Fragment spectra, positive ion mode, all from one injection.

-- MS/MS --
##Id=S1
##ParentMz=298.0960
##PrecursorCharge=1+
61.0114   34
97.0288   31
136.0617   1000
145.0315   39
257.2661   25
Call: 5'-methylthioadenosine, C11H15N5O3S, [M+H]+, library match (level 2). SMILES CSCC1OC(n2cnc3c(N)ncnc32)C(O)C1O. (Nucleosides, nucleotides, and analogues / 5-deoxyribonucleosides). tR 2.7 min. Energy setting: 35.
Assigned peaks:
145.0315: C6H9O2S+
136.0617: C5H6N5+ protonated adenine
97.0288: C5H5O2+
61.0114: C2H5S+

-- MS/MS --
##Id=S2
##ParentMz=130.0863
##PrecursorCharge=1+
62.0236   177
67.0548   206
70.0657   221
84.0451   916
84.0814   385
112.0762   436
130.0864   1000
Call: C6H12NO2+; most likely C6H11NO2 as [M+H]+. No structure assigned. tR 3.0 min. Energy setting: 35.
Assigned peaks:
130.0864: precursor
112.0762: C6H10NO+ (H2O lost)
84.0814: C5H10N+ (CH2O2 lost)
84.0451: C4H6NO+ (C2H6O lost)
70.0657: C4H8N+ (C2H4O2 lost)
67.0548: C5H7+ (CH5NO2 lost)
62.0236: CH4NO2+ (C5H8 lost)
Possible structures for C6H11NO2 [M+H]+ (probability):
vigabatrin, C=CC(N)CCC(=O)O 0.14
other 0.86

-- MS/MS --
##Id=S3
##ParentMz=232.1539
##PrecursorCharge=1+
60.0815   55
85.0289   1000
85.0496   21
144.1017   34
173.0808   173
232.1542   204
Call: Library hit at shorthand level: CAR 4:0 | C11H22NO4 | [M]+. Class: acylcarnitine. tR 3.4 min. Energy setting: 35.
Assigned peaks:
232.1542: precursor
173.0808: C8H13O4+ (C3H9N lost)
144.1017: C7H14NO2+ (C4H8O2 lost)
85.0289: C4H5O2+
60.0815: C3H10N+

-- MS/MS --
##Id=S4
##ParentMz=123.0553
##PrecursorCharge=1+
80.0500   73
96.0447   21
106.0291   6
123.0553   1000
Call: Best structure, with high confidence: Nicotinamide, NC(=O)c1cccnc1 (C6H6N2O, [M+H]+). Class: Pyridines and derivatives. tR 2.9 min. Energy setting: 35.
Assigned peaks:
123.0553: precursor
106.0291: C6H4NO+ (NH3 lost)
96.0447: C5H6NO+ (HCN lost)
80.0500: C5H6N+ (HNCO lost)
Possible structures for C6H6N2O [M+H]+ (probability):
Nicotinamide, NC(=O)c1cccnc1 0.91
other 0.09

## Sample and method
Source: Mus musculus
Acquired on: Thermo Q Exactive Orbitrap
Material: fetal brain
Genotype: Akita diabetic dam
Time: embryonic day 15
Health: diabetic pregnancy (hyperglycemic)
Treatment: 13C-glucose infusion of dam for 3 hours
Dataset: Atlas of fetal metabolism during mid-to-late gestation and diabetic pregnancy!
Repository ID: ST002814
